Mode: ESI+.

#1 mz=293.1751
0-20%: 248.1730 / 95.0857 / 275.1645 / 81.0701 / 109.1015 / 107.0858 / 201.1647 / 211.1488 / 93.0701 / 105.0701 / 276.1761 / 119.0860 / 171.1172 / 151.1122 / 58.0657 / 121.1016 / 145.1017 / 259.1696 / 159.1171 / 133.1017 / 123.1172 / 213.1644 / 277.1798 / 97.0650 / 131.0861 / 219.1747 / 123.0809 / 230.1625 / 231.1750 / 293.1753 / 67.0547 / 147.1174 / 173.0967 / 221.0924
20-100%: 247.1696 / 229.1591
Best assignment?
Ion C17H25O4+, likely [M+H]+ of C17H24O4; structure open. Retention 3.4 min.
Possible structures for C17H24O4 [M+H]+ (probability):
Aquilarabietic acid K, CC1(C(=O)O)CCCC2(C)C3CCC(=O)CC3C(=O)CC12, p=0.40
CC1(C(=O)O)CCCC2(C)C1CCC13OC1C(=O)CCC23, p=0.06
CC1(C(=O)O)CCCC2(C)C1CCC1=CC(=O)CCC12O, p=0.05
not listed, p=0.49
Peaks:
m/z 67.0547 C5H7+
m/z 81.0701 C6H9+
m/z 93.0701 C7H9+
m/z 95.0857 C7H11+ loss of C10H14O4
m/z 97.0650 C6H9O+ loss of C11H16O3
m/z 105.0701 C8H9+ loss of C9H16O4
m/z 107.0858 C8H11+ loss of C9H14O4
m/z 109.1015 C8H13+ loss of C9H12O4
m/z 119.0860 C9H11+ loss of C8H14O4
m/z 123.0809 C8H11O+ loss of C9H14O3
m/z 123.1172 C9H15+ loss of C8H10O4
m/z 131.0861 C10H11+ loss of C7H14O4
m/z 145.1017 C11H13+ loss of C6H12O4
m/z 147.1174 C11H15+ loss of C6H10O4
m/z 151.1122 C10H15O+ loss of C7H10O3
m/z 159.1171 C12H15+ loss of C5H10O4
m/z 171.1172 C13H15+ loss of C4H10O4
m/z 173.0967 C12H13O+ loss of C5H12O3
m/z 201.1647 C15H21+ loss of C2H4O4
m/z 211.1488 C16H19+ loss of CH6O4
m/z 213.1644 C16H21+ loss of CH4O4
m/z 219.1747 C15H23O+ loss of C2H2O3
m/z 229.1591 C16H21O+ loss of CH2O2 + H2O
m/z 231.1750 C16H23O+ loss of CH2O3
m/z 247.1696 C16H23O2+ loss of CH2O2
m/z 275.1645 C17H23O3+ loss of H2O
m/z 293.1753 precursor

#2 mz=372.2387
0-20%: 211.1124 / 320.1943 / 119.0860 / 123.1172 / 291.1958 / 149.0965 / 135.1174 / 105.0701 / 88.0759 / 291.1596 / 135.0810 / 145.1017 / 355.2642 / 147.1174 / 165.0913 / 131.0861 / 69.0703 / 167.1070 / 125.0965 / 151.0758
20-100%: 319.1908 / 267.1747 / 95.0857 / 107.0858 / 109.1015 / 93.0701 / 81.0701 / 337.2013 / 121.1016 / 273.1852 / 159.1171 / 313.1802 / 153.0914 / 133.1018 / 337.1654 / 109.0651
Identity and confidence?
Ion C19H34NO6+, likely [M+NH4]+ of C19H30O6; structure open. Retention 3.4 min.
Peaks:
m/z 69.0703 C5H9+
m/z 81.0701 C6H9+
m/z 93.0701 C7H9+
m/z 95.0857 C7H11+
m/z 105.0701 C8H9+
m/z 107.0858 C8H11+
m/z 109.0651 C7H9O+
m/z 109.1015 C8H13+
m/z 119.0860 C9H11+
m/z 123.1172 C9H15+
m/z 125.0965 C8H13O+
m/z 131.0861 C10H11+
m/z 135.0810 C9H11O+
m/z 135.1174 C10H15+
m/z 145.1017 C11H13+
m/z 147.1174 C11H15+
m/z 149.0965 C10H13O+
m/z 151.0758 C9H11O2+
m/z 153.0914 C9H13O2+
m/z 159.1171 C12H15+
m/z 165.0913 C10H13O2+
m/z 167.1070 C10H15O2+
m/z 273.1852 C18H25O2+ loss of CH9NO4
m/z 291.1596 C17H23O4+ loss of C2H11NO2
m/z 291.1958 C18H27O3+ loss of CH7NO3
m/z 319.1908 C19H27O4+ loss of 2 H2O + NH3
m/z 337.2013 C19H29O5+ loss of H2O + NH3

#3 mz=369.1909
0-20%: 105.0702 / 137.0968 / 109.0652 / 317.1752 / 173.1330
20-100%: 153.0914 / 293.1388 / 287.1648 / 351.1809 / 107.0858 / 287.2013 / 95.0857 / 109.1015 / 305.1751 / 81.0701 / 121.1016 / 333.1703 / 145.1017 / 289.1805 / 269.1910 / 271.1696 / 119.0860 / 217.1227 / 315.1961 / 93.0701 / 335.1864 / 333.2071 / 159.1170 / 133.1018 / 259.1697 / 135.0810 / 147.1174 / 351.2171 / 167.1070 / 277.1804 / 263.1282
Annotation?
Best ion formula, uncertain: C19H29O7+. Retention 3.4 min.
Peaks:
m/z 81.0701 C6H9+
m/z 93.0701 C7H9+
m/z 95.0857 C7H11+
m/z 105.0702 C8H9+
m/z 107.0858 C8H11+
m/z 109.0652 C7H9O+
m/z 109.1015 C8H13+
m/z 119.0860 C9H11+
m/z 135.0810 C9H11O+
m/z 137.0968 C9H13O+
m/z 145.1017 C11H13+
m/z 147.1174 C11H15+
m/z 153.0914 C9H13O2+
m/z 159.1170 C12H15+
m/z 167.1070 C10H15O2+
m/z 173.1330 C13H17+ loss of C6H12O7
m/z 217.1227 C14H17O2+ loss of C5H12O5
m/z 259.1697 C17H23O2+ loss of C2H6O5
m/z 263.1282 C15H19O4+ loss of C4H10O3
m/z 271.1696 C18H23O2+ loss of CH6O5
m/z 277.1804 C17H25O3+ loss of C2H4O4
m/z 287.1648 C18H23O3+ loss of CH6O4
m/z 289.1805 C18H25O3+ loss of CH4O4
m/z 293.1388 C16H21O5+ loss of C3H8O2
m/z 305.1751 C18H25O4+ loss of CH2O2 + H2O
m/z 333.1703 C19H25O5+ loss of 2 H2O
m/z 351.1809 C19H27O6+ loss of H2O

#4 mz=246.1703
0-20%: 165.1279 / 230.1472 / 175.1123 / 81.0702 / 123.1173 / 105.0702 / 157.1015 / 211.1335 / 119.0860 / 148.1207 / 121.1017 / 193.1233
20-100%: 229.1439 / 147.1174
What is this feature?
The ion is C12H24NO4+. Class: Fatty Acyls. Retention 3.5 min.
Peaks:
m/z 81.0702 C6H9+ loss of C6H15NO4
m/z 105.0702 C8H9+ loss of C4H15NO4
m/z 119.0860 C9H11+ loss of C3H13NO4
m/z 123.1173 C9H15+ loss of C3H9NO4
m/z 147.1174 C11H15+ loss of CH9NO4
m/z 157.1015 C12H13+ loss of H11NO4
m/z 165.1279 C11H17O+ loss of CH7NO3
m/z 175.1123 C12H15O+ loss of H9NO3
m/z 211.1335 C12H19O3+ loss of H2O + NH3
m/z 229.1439 C12H21O4+ loss of NH3

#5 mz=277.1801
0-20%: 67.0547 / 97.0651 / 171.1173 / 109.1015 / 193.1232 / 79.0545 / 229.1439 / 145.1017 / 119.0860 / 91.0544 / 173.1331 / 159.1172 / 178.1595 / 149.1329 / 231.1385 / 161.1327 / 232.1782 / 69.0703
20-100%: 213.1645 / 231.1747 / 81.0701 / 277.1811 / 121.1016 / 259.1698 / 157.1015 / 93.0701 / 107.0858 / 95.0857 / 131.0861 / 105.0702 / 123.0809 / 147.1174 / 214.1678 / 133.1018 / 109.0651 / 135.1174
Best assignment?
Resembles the [M+H-H2O]+ spectrum of a known compound (C=C1CCC2C(C)(C(=O)O)CCCC2(C)C1CCC(=CCO)CO, m/z 319.2268); the precursor differs by -C3H6. That gives C17H25O3+. Treat the relationship as a lead only. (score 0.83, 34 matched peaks) May be an in-source fragment of scan 3. Retention 3.5 min.
Peaks:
m/z 67.0547 C5H7+
m/z 79.0545 C6H7+ loss of C11H18O3
m/z 81.0701 C6H9+ loss of C11H16O3
m/z 91.0544 C7H7+ loss of C10H18O3
m/z 93.0701 C7H9+ loss of C10H16O3
m/z 95.0857 C7H11+ loss of C10H14O3
m/z 97.0651 C6H9O+ loss of C11H16O2
m/z 105.0702 C8H9+ loss of C9H16O3
m/z 107.0858 C8H11+ loss of C9H14O3
m/z 109.0651 C7H9O+ loss of C10H16O2
m/z 109.1015 C8H13+ loss of C9H12O3
m/z 119.0860 C9H11+ loss of C8H14O3
m/z 123.0809 C8H11O+ loss of C9H14O2
m/z 131.0861 C10H11+ loss of C7H14O3
m/z 135.1174 C10H15+ loss of C7H10O3
m/z 145.1017 C11H13+ loss of C6H12O3
m/z 147.1174 C11H15+ loss of C6H10O3
m/z 149.1329 C11H17+ loss of C6H8O3
m/z 157.1015 C12H13+ loss of C5H12O3
m/z 159.1172 C12H15+ loss of C5H10O3
m/z 161.1327 C12H17+ loss of C5H8O3
m/z 171.1173 C13H15+ loss of C4H10O3
m/z 173.1331 C13H17+ loss of C4H8O3
m/z 193.1232 C12H17O2+ loss of C5H8O
m/z 213.1645 C16H21+ loss of CH2O2 + H2O
m/z 231.1747 C16H23O+ loss of CH2O2
m/z 259.1698 C17H23O2+ loss of H2O
m/z 277.1811 precursor

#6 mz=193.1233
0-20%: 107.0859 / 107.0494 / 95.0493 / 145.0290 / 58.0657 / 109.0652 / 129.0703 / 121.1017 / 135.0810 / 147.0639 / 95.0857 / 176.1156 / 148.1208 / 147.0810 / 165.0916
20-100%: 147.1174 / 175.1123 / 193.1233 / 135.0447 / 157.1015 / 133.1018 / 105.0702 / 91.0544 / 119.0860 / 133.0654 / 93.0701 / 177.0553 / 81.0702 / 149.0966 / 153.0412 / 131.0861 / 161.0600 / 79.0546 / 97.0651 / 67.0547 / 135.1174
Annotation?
The ion is C12H17O2+. Retention 3.5 min.
Peaks:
m/z 67.0547 C5H7+ loss of C7H10O2
m/z 79.0546 C6H7+ loss of C6H10O2
m/z 81.0702 C6H9+ loss of C6H8O2
m/z 91.0544 C7H7+ loss of C5H10O2
m/z 93.0701 C7H9+ loss of C5H8O2
m/z 95.0493 C6H7O+ loss of C6H10O
m/z 95.0857 C7H11+ loss of C5H6O2
m/z 97.0651 C6H9O+ loss of C6H8O
m/z 105.0702 C8H9+ loss of C4H8O2
m/z 107.0494 C7H7O+ loss of C5H10O
m/z 107.0859 C8H11+ loss of C4H6O2
m/z 109.0652 C7H9O+ loss of C5H8O
m/z 119.0860 C9H11+ loss of C3H6O2
m/z 129.0703 C10H9+ loss of C2H8O2
m/z 131.0861 C10H11+ loss of C2H6O2
m/z 133.0654 C9H9O+ loss of C3H8O
m/z 135.0447 C8H7O2+ loss of C4H10
m/z 135.0810 C9H11O+ loss of C3H6O
m/z 135.1174 C10H15+ loss of C2H2O2
m/z 147.0810 C10H11O+ loss of C2H6O
m/z 147.1174 C11H15+ loss of CH2O2
m/z 149.0966 C10H13O+ loss of C2H4O
m/z 157.1015 C12H13+ loss of 2 H2O
m/z 165.0916 C10H13O2+ loss of C2H4
m/z 175.1123 C12H15O+ loss of H2O
m/z 193.1233 precursor

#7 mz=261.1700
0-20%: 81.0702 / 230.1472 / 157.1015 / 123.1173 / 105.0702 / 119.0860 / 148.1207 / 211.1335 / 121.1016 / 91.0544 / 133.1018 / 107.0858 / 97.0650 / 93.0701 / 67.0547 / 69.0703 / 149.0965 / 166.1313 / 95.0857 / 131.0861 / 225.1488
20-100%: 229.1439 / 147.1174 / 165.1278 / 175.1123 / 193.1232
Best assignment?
Ion C13H25O5+, likely [M+H]+ of C13H24O5; structure open. Retention 3.5 min.
Possible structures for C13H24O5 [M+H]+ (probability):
COC(=O)CCCCCCCCC(O)CC(=O)O (in silico), p=0.08
3-methoxydodecanedioic acid, COC(CCCCCCCCC(=O)O)CC(=O)O, p=0.04
not listed, p=0.88
Peaks:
m/z 67.0547 C5H7+ loss of C8H18O5
m/z 69.0703 C5H9+ loss of C8H16O5
m/z 81.0702 C6H9+ loss of C7H16O5
m/z 91.0544 C7H7+ loss of C6H18O5
m/z 93.0701 C7H9+ loss of C6H16O5
m/z 97.0650 C6H9O+ loss of C7H16O4
m/z 105.0702 C8H9+ loss of C5H16O5
m/z 107.0858 C8H11+ loss of C5H14O5
m/z 119.0860 C9H11+ loss of C4H14O5
m/z 123.1173 C9H15+ loss of C4H10O5
m/z 147.1174 C11H15+ loss of C2H10O5
m/z 157.1015 C12H13+ loss of CH12O5
m/z 165.1278 C11H17O+ loss of C2H8O4
m/z 175.1123 C12H15O+ loss of CH10O4
m/z 193.1232 C12H17O2+ loss of CH8O3
m/z 211.1335 C12H19O3+ loss of CH6O2
m/z 229.1439 C12H21O4+ loss of CH4O

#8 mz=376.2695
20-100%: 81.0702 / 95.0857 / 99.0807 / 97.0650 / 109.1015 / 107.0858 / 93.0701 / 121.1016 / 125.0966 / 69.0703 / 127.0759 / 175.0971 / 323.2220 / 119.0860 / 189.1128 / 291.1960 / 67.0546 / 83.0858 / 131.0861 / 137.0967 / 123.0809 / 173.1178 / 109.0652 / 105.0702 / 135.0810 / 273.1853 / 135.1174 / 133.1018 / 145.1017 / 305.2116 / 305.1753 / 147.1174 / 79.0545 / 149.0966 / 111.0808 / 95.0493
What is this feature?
Ion C19H38NO6+, likely [M+NH4]+ of C19H34O6; structure open. Retention 3.5 min.
Peaks:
m/z 67.0546 C5H7+
m/z 69.0703 C5H9+
m/z 79.0545 C6H7+
m/z 81.0702 C6H9+
m/z 83.0858 C6H11+
m/z 93.0701 C7H9+
m/z 95.0493 C6H7O+
m/z 95.0857 C7H11+
m/z 97.0650 C6H9O+
m/z 99.0807 C6H11O+
m/z 105.0702 C8H9+
m/z 107.0858 C8H11+
m/z 109.0652 C7H9O+
m/z 109.1015 C8H13+
m/z 111.0808 C7H11O+
m/z 119.0860 C9H11+
m/z 123.0809 C8H11O+
m/z 125.0966 C8H13O+
m/z 127.0759 C7H11O2+
m/z 131.0861 C10H11+
m/z 135.0810 C9H11O+
m/z 135.1174 C10H15+
m/z 137.0967 C9H13O+
m/z 145.1017 C11H13+
m/z 147.1174 C11H15+
m/z 149.0966 C10H13O+
m/z 173.1178 C9H17O3+
m/z 175.0971 C8H15O4+
m/z 189.1128 C9H17O4+ loss of C10H21NO2
m/z 273.1853 C18H25O2+ loss of CH13NO4
m/z 291.1960 C18H27O3+ loss of CH11NO3
m/z 305.2116 C19H29O3+ loss of H9NO3
m/z 323.2220 C19H31O4+ loss of 2 H2O + NH3

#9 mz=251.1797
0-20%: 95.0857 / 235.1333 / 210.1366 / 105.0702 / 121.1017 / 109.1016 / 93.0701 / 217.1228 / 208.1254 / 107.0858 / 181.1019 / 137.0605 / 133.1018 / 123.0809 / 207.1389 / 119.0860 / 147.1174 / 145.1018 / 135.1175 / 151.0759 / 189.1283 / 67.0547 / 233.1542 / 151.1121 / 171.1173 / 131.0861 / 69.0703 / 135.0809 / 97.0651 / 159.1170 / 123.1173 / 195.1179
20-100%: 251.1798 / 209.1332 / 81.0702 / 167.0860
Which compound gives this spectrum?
The ion is C19H23+. Retention 3.5 min.
Peaks:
m/z 67.0547 C5H7+ loss of C14H16
m/z 69.0703 C5H9+ loss of C14H14
m/z 81.0702 C6H9+ loss of C13H14
m/z 93.0701 C7H9+ loss of C12H14
m/z 95.0857 C7H11+ loss of C12H12
m/z 105.0702 C8H9+ loss of C11H14
m/z 107.0858 C8H11+ loss of C11H12
m/z 109.1016 C8H13+ loss of C11H10
m/z 119.0860 C9H11+ loss of C10H12
m/z 123.1173 C9H15+ loss of C10H8
m/z 131.0861 C10H11+ loss of C9H12
m/z 135.1175 C10H15+ loss of C9H8
m/z 145.1018 C11H13+ loss of C8H10
m/z 147.1174 C11H15+ loss of C8H8
m/z 159.1170 C12H15+ loss of C7H8
m/z 167.0860 C13H11+ loss of C6H12
m/z 171.1173 C13H15+ loss of C6H8
m/z 181.1019 C14H13+ loss of C5H10
m/z 195.1179 C15H15+ loss of C4H8
m/z 208.1254 C16H16+•
m/z 209.1332 C16H17+ loss of C3H6
m/z 251.1798 precursor

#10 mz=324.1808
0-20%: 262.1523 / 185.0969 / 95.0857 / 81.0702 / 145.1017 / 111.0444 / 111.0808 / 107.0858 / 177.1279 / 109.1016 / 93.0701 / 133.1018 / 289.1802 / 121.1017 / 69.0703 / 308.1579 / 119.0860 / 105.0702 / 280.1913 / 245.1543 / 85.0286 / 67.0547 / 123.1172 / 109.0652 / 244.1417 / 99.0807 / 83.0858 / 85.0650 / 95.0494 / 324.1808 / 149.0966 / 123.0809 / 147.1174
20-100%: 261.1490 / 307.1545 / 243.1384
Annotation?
Ion C17H26NO5+, likely [M+NH4]+ of C17H22O5; structure open. Retention 3.5 min.
Possible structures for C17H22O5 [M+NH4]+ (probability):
Tenulin, CC1CC2OC(=O)C3(C)C2C(OC3(C)O)C2(C)C(=O)C=CC12, p=0.40
not listed, p=0.60
Peaks:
m/z 67.0547 C5H7+
m/z 69.0703 C5H9+
m/z 81.0702 C6H9+
m/z 83.0858 C6H11+
m/z 85.0286 C4H5O2+
m/z 85.0650 C5H9O+
m/z 93.0701 C7H9+
m/z 95.0494 C6H7O+
m/z 95.0857 C7H11+
m/z 99.0807 C6H11O+
m/z 105.0702 C8H9+
m/z 107.0858 C8H11+
m/z 109.0652 C7H9O+
m/z 109.1016 C8H13+
m/z 111.0444 C6H7O2+
m/z 111.0808 C7H11O+
m/z 119.0860 C9H11+
m/z 123.0809 C8H11O+
m/z 123.1172 C9H15+
m/z 145.1017 C11H13+ loss of C6H13NO5
m/z 147.1174 C11H15+ loss of C6H11NO5
m/z 149.0966 C10H13O+ loss of C7H13NO4
m/z 177.1279 C12H17O+ loss of C5H9NO4
m/z 243.1384 C16H19O2+ loss of CH7NO3
m/z 245.1543 C16H21O2+ loss of CH5NO3
m/z 261.1490 C16H21O3+ loss of CH5NO2
m/z 280.1913 C16H26NO3+ loss of CO2
m/z 307.1545 C17H23O5+ loss of NH3
m/z 324.1808 precursor

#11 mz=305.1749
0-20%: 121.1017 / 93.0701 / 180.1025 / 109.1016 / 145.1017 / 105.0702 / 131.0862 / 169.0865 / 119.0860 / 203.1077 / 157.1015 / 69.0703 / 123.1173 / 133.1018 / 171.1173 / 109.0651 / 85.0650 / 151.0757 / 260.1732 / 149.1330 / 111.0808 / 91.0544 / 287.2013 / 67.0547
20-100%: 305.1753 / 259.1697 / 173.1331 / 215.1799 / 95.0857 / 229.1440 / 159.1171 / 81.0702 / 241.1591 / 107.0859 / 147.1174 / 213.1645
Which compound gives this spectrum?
Best ion formula, uncertain: C18H25O4+. Possibly an in-source product of scan 8. Retention 3.6 min.
Peaks:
m/z 67.0547 C5H7+
m/z 69.0703 C5H9+
m/z 81.0702 C6H9+
m/z 85.0650 C5H9O+
m/z 91.0544 C7H7+
m/z 93.0701 C7H9+
m/z 95.0857 C7H11+
m/z 105.0702 C8H9+
m/z 107.0859 C8H11+ loss of C10H14O4
m/z 109.0651 C7H9O+ loss of C11H16O3
m/z 109.1016 C8H13+ loss of C10H12O4
m/z 111.0808 C7H11O+ loss of C11H14O3
m/z 119.0860 C9H11+ loss of C9H14O4
m/z 123.1173 C9H15+ loss of C9H10O4
m/z 131.0862 C10H11+ loss of C8H14O4
m/z 145.1017 C11H13+ loss of C7H12O4
m/z 147.1174 C11H15+ loss of C7H10O4
m/z 149.1330 C11H17+ loss of C7H8O4
m/z 151.0757 C9H11O2+ loss of C9H14O2
m/z 157.1015 C12H13+ loss of C6H12O4
m/z 159.1171 C12H15+ loss of C6H10O4
m/z 169.0865 C9H13O3+ loss of C9H12O
m/z 171.1173 C13H15+ loss of C5H10O4
m/z 173.1331 C13H17+ loss of C5H8O4
m/z 203.1077 C13H15O2+ loss of C5H10O2
m/z 213.1645 C16H21+ loss of C2H4O4
m/z 215.1799 C16H23+ loss of C2H2O4
m/z 229.1440 C12H21O4+ loss of C6H4
m/z 241.1591 C17H21O+ loss of CH2O2 + H2O
m/z 259.1697 C17H23O2+ loss of CH2O2
m/z 305.1753 precursor

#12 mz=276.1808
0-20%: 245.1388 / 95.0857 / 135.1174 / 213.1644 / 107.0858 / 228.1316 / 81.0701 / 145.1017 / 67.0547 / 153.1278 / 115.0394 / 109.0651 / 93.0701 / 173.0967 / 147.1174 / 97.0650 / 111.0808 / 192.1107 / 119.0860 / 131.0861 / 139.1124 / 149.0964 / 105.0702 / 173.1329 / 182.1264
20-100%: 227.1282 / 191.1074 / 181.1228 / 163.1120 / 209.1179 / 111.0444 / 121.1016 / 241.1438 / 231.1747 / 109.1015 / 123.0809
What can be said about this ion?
The ion is C13H26NO5+. Retention 3.6 min.
Peaks:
m/z 67.0547 C5H7+
m/z 81.0701 C6H9+ loss of C7H17NO5
m/z 93.0701 C7H9+ loss of C6H17NO5
m/z 95.0857 C7H11+ loss of C6H15NO5
m/z 97.0650 C6H9O+ loss of C7H17NO4
m/z 105.0702 C8H9+ loss of C5H17NO5
m/z 107.0858 C8H11+ loss of C5H15NO5
m/z 109.0651 C7H9O+ loss of C6H17NO4
m/z 109.1015 C8H13+ loss of C5H13NO5
m/z 111.0444 C6H7O2+ loss of C7H19NO3
m/z 111.0808 C7H11O+ loss of C6H15NO4
m/z 115.0394 C5H7O3+ loss of C8H19NO2
m/z 119.0860 C9H11+ loss of C4H15NO5
m/z 123.0809 C8H11O+ loss of C5H15NO4
m/z 131.0861 C10H11+ loss of C3H15NO5
m/z 135.1174 C10H15+ loss of C3H11NO5
m/z 139.1124 C9H15O+ loss of C4H11NO4
m/z 145.1017 C11H13+ loss of C2H13NO5
m/z 147.1174 C11H15+ loss of C2H11NO5
m/z 149.0964 C10H13O+ loss of C3H13NO4
m/z 153.1278 C10H17O+ loss of C3H9NO4
m/z 163.1120 C11H15O+ loss of C2H11NO4
m/z 173.0967 C12H13O+ loss of CH13NO4
m/z 181.1228 C11H17O2+ loss of C2H9NO3
m/z 191.1074 C12H15O2+ loss of CH11NO3
m/z 209.1179 C12H17O3+ loss of CH9NO2
m/z 227.1282 C12H19O4+ loss of CH7NO
m/z 241.1438 C13H21O4+ loss of H2O + NH3
m/z 245.1388 C12H21O5+ loss of CH5N

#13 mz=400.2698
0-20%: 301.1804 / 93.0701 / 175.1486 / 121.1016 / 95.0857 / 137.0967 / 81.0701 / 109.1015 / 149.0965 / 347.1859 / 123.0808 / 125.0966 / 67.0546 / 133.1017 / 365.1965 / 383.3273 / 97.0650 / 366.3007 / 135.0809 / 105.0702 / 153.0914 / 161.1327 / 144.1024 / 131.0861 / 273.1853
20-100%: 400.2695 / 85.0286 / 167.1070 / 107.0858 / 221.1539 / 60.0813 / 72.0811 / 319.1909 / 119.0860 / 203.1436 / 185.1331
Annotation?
acylcarnitine; CAR 14:2;O2; C21H37NO6; [M+H]+. Retention 3.6 min.
Peaks:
m/z 60.0813 C3H10N+
m/z 67.0546 C5H7+
m/z 72.0811 C4H10N+
m/z 81.0701 C6H9+
m/z 85.0286 C4H5O2+
m/z 93.0701 C7H9+
m/z 95.0857 C7H11+
m/z 97.0650 C6H9O+
m/z 105.0702 C8H9+
m/z 107.0858 C8H11+
m/z 109.1015 C8H13+
m/z 119.0860 C9H11+
m/z 123.0808 C8H11O+
m/z 125.0966 C8H13O+
m/z 131.0861 C10H11+
m/z 135.0809 C9H11O+
m/z 137.0967 C9H13O+
m/z 144.1024 C7H14NO2+
m/z 149.0965 C10H13O+
m/z 153.0914 C9H13O2+
m/z 161.1327 C12H17+
m/z 167.1070 C10H15O2+
m/z 175.1486 C13H19+
m/z 185.1331 C14H17+
m/z 203.1436 C14H19O+ loss of C7H19NO5
m/z 221.1539 C14H21O2+ loss of C7H17NO4
m/z 273.1853 C18H25O2+ loss of C3H13NO4
m/z 301.1804 C19H25O3+ loss of C2H13NO3
m/z 319.1909 C19H27O4+ loss of C2H11NO2
m/z 400.2695 precursor

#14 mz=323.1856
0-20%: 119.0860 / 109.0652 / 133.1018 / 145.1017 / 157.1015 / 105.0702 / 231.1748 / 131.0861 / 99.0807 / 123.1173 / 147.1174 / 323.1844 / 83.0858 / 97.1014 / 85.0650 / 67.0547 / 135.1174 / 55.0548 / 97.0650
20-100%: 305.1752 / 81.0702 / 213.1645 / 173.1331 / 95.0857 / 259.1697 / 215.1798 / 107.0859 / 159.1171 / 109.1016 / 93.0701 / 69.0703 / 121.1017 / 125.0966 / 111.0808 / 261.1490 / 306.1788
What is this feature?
The ion is C18H27O5+. Retention 3.6 min.
Peaks:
m/z 55.0548 C4H7+
m/z 67.0547 C5H7+
m/z 69.0703 C5H9+
m/z 81.0702 C6H9+
m/z 83.0858 C6H11+
m/z 85.0650 C5H9O+
m/z 93.0701 C7H9+
m/z 95.0857 C7H11+
m/z 97.0650 C6H9O+
m/z 97.1014 C7H13+
m/z 99.0807 C6H11O+
m/z 105.0702 C8H9+
m/z 107.0859 C8H11+
m/z 109.0652 C7H9O+
m/z 109.1016 C8H13+
m/z 111.0808 C7H11O+
m/z 119.0860 C9H11+
m/z 123.1173 C9H15+
m/z 125.0966 C8H13O+ loss of C10H14O4
m/z 131.0861 C10H11+ loss of C8H16O5
m/z 135.1174 C10H15+ loss of C8H12O5
m/z 145.1017 C11H13+ loss of C7H14O5
m/z 147.1174 C11H15+ loss of C7H12O5
m/z 157.1015 C12H13+ loss of C6H14O5
m/z 159.1171 C12H15+ loss of C6H12O5
m/z 173.1331 C13H17+ loss of C5H10O5
m/z 213.1645 C16H21+ loss of C2H6O5
m/z 215.1798 C16H23+ loss of C2H4O5
m/z 231.1748 C16H23O+ loss of C2H4O4
m/z 259.1697 C17H23O2+ loss of CH2O2 + H2O
m/z 261.1490 C16H21O3+ loss of C2H6O2
m/z 305.1752 C18H25O4+ loss of H2O
m/z 323.1844 precursor

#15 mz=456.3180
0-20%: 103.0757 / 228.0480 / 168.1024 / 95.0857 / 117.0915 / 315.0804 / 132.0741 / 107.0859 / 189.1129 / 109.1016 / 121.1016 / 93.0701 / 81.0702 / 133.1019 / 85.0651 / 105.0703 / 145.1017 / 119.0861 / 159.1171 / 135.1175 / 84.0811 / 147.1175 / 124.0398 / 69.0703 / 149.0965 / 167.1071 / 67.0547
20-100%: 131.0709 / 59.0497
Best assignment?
Ion C21H46NO9+, likely [M+NH4]+ of C21H42O9; structure open. Retention 3.6 min.
Possible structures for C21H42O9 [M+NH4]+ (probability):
CC(O)COC(C)COC(C)COC(C)COC(C)COC(C)COC(C)C(=O)O (in silico), p=0.12
not listed, p=0.88
Peaks:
m/z 59.0497 C3H7O+
m/z 81.0702 C6H9+
m/z 85.0651 C5H9O+
m/z 93.0701 C7H9+
m/z 95.0857 C7H11+
m/z 103.0757 C5H11O2+
m/z 107.0859 C8H11+
m/z 109.1016 C8H13+
m/z 117.0915 C6H13O2+
m/z 131.0709 C6H11O3+
m/z 168.1024 C9H14NO2+
m/z 189.1129 C9H17O4+

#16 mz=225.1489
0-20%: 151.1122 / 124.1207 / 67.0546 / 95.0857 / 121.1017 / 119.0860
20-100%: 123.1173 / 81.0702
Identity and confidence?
The ion is C13H21O3+. Retention 3.6 min.
Peaks:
m/z 67.0546 C5H7+ loss of C8H14O3
m/z 81.0702 C6H9+ loss of C7H12O3
m/z 123.1173 C9H15+ loss of C4H6O3
m/z 151.1122 C10H15O+ loss of C3H6O2

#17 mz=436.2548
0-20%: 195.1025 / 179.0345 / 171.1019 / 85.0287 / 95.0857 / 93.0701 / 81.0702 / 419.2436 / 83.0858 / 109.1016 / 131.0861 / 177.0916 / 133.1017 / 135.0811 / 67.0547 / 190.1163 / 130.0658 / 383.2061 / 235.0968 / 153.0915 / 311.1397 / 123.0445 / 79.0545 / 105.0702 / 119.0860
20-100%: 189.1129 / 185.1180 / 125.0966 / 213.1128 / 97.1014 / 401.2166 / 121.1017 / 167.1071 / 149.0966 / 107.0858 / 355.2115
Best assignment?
Ion C20H38NO9+, likely [M+NH4]+ of C20H34O9; structure open. Retention 3.7 min.
Peaks:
m/z 67.0547 C5H7+
m/z 79.0545 C6H7+
m/z 81.0702 C6H9+
m/z 83.0858 C6H11+
m/z 85.0287 C4H5O2+
m/z 93.0701 C7H9+
m/z 95.0857 C7H11+
m/z 97.1014 C7H13+
m/z 105.0702 C8H9+
m/z 107.0858 C8H11+
m/z 109.1016 C8H13+
m/z 119.0860 C9H11+
m/z 123.0445 C7H7O2+
m/z 125.0966 C8H13O+
m/z 131.0861 C10H11+
m/z 135.0811 C9H11O+
m/z 149.0966 C10H13O+
m/z 153.0915 C9H13O2+
m/z 167.1071 C10H15O2+
m/z 171.1019 C9H15O3+
m/z 177.0916 C11H13O2+
m/z 179.0345 C9H7O4+
m/z 185.1180 C10H17O3+
m/z 189.1129 C9H17O4+
m/z 195.1025 C11H15O3+
m/z 213.1128 C11H17O4+
m/z 235.0968 C13H15O4+
m/z 355.2115 C19H31O6+ loss of CH7NO3
m/z 401.2166 C20H33O8+ loss of H2O + NH3

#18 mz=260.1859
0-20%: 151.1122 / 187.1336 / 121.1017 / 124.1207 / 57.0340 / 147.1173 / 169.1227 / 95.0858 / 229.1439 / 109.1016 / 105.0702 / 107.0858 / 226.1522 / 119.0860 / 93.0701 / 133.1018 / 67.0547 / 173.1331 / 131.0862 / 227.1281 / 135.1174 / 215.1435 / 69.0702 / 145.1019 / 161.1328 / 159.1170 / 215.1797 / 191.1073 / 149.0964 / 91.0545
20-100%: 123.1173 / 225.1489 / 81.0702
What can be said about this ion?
Ion C13H26NO4+, likely [M+NH4]+ of C13H22O4; structure open. Retention 3.7 min.
Peaks:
m/z 57.0340 C3H5O+
m/z 67.0547 C5H7+ loss of C8H19NO4
m/z 81.0702 C6H9+ loss of C7H17NO4
m/z 93.0701 C7H9+ loss of C6H17NO4
m/z 95.0858 C7H11+ loss of C6H15NO4
m/z 105.0702 C8H9+ loss of C5H17NO4
m/z 107.0858 C8H11+ loss of C5H15NO4
m/z 109.1016 C8H13+ loss of C5H13NO4
m/z 119.0860 C9H11+ loss of C4H15NO4
m/z 123.1173 C9H15+ loss of C4H11NO4
m/z 131.0862 C10H11+ loss of C3H15NO4
m/z 135.1174 C10H15+ loss of C3H11NO4
m/z 147.1173 C11H15+ loss of C2H11NO4
m/z 151.1122 C10H15O+ loss of C3H11NO3
m/z 169.1227 C10H17O2+ loss of C3H9NO2
m/z 187.1336 C10H19O3+ loss of C3H7NO
m/z 225.1489 C13H21O3+ loss of H2O + NH3
m/z 229.1439 C12H21O4+ loss of CH5N

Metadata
Sample origin: Mus musculus
Acquired on: Q-Exactive
Sample: material: feces
Dataset: assorted dataset
